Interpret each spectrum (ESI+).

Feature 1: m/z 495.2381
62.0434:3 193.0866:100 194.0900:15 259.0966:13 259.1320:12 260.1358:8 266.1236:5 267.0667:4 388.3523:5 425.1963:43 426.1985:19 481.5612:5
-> Unassigned. It comes off at 347 s.

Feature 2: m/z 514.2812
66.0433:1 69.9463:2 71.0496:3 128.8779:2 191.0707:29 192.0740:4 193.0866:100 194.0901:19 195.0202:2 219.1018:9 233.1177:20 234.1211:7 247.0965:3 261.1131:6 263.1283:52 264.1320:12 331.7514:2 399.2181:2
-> No confident match or formula. It comes off at 348 s.

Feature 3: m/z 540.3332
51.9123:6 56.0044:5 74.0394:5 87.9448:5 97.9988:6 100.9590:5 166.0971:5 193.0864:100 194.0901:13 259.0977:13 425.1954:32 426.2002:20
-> No confident match or formula. It comes off at 348 s.

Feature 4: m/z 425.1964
68.0899:4 151.1572:4 177.0913:3 205.0866:17[C12H13O3+] 219.1023:5[C13H15O3+] 323.1264:5 340.0960:5 341.1380:26[C20H21O5+ loss of C5H8O] 342.1418:5 355.1552:12[C21H23O5+ loss of C4H6O] 365.1378:24[C22H21O5+ loss of C3H8O] 366.1474:4 368.1257:7 382.1406:54[C22H22O6+•] 383.1488:100[C22H23O6+ loss of C3H6] 383.1938:7 384.1521:11 407.1810:4 425.1947:11[precursor]
-> Best ion formula, uncertain: C25H29O6+. It comes off at 349 s.

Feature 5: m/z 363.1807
219.0650:8[C12H11O4+] 231.0658:3 233.1182:13[C14H17O3+] 243.1015:3 247.0609:32[C13H11O5+] 247.0985:3 248.0646:4 255.1013:6 261.1127:33[C15H17O4+] 262.1160:5 271.0975:6 273.0746:3 273.1137:4 287.0918:5 288.0988:7 289.1075:100[C16H17O5+ loss of C4H10O] 290.1112:12 293.1392:3 311.3079:2 313.1408:5 331.1535:16[C19H23O5+ loss of CH4O] 332.1568:4
-> Ion C20H27O6+, likely [M+H]+ of C20H26O6; structure open. It comes off at 349 s.

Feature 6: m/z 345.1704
73.0651:21[C4H9O+] 105.0337:18[C7H5O+] 107.9671:12 109.0649:10[C7H9O+] 113.0604:10[C6H9O2+] 121.0651:29[C8H9O+] 123.0807:11 163.0758:15[C10H11O2+] 164.0793:10 173.0967:14[C12H13O+] 215.1064:13[C14H15O2+] 225.0922:13[C15H13O2+] 239.1436:16[C17H19O+] 243.1021:21[C15H15O3+] 257.1544:19[C17H21O2+ loss of C3H4O3] 273.1123:14[C16H17O4+ loss of C4H8O] 275.1285:12[C16H19O4+ loss of C4H6O] 285.0578:10 285.1489:100[C18H21O3+ loss of C2H4O2] 286.1534:10 313.1445:12[C19H21O4+ loss of CH4O] 345.1707:12[precursor]
-> Ion C20H25O5+, likely [M+H]+ of C20H24O5; structure open. It comes off at 349 s.
Possible structures for C20H24O5 [M+H]+ (probability): COC(=O)C(C)(C)c1cc(O)c(C2=CC(=O)C3CC2C3(C)C)c(O)c1, p=6%; COC(=O)C1=CCCC2C13CCC(C)C21CC(c2ccoc2)OC1O3, p=4%; none of these, p=90%

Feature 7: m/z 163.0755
63.9987:3 89.0596:4 105.0338:100[C7H5O+ loss of C3H6O] 106.0374:3 116.0709:15 163.0758:41[precursor]
-> Composition C10H11O2+; not identified further. It comes off at 350 s.
Possible structures for C10H10O2 [M+H]+ (probability): Benzoylacetone, CC(=O)CC(=O)c1ccccc1, p=48%; Allyl benzoate, C=CCOC(=O)c1ccccc1, p=10%; none of these, p=42%

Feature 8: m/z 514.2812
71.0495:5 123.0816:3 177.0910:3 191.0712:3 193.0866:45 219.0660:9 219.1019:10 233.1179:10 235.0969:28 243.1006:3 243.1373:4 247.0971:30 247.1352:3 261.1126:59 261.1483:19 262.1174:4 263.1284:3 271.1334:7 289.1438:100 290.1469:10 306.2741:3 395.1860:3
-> No confident match or formula. It comes off at 352 s.

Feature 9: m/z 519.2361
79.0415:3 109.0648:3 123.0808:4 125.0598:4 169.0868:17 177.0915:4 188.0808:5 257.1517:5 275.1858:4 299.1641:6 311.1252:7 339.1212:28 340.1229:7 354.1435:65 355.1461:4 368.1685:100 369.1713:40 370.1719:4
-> Unknown. It comes off at 354 s.

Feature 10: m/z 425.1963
58.0816:4 205.0865:30[C12H13O3+] 235.0969:100[C13H15O4+] 235.1190:8[C10H19O6+] 236.0998:7 337.1432:7[C21H21O4+ loss of C4H8O2] 341.1384:17[C20H21O5+ loss of C5H8O] 361.1791:8 365.1389:17[C22H21O5+ loss of C3H8O] 382.1411:52[C22H22O6+•] 383.1488:86[C22H23O6+ loss of C3H6] 383.1931:9 384.1539:13 425.1968:16[precursor]
-> Best ion formula, uncertain: C25H29O6+. This ion alone may not settle the call. It comes off at 355 s.

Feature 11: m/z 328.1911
62.9454:1 188.9945:2 285.1387:2 285.1709:2 300.1963:82[C19H26NO2+ loss of CO] 301.2008:11 328.1919:100[precursor]
-> Composition C20H26NO3+; not identified further. It comes off at 357 s.

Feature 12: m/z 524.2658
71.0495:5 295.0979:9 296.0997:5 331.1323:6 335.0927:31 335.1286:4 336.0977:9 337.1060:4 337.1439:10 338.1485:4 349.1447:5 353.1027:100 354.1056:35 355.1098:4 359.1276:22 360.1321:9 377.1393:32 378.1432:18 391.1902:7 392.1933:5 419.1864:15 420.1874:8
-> Unknown. It comes off at 358 s.

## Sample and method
Source: Homo sapiens
MS platform: Q Exactive
Preparation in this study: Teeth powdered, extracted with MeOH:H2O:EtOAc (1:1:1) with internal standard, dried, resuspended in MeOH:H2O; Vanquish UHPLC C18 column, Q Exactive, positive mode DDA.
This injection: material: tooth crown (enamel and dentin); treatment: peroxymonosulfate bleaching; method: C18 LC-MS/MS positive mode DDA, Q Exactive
Dataset: phase 3 300 human teeth samples
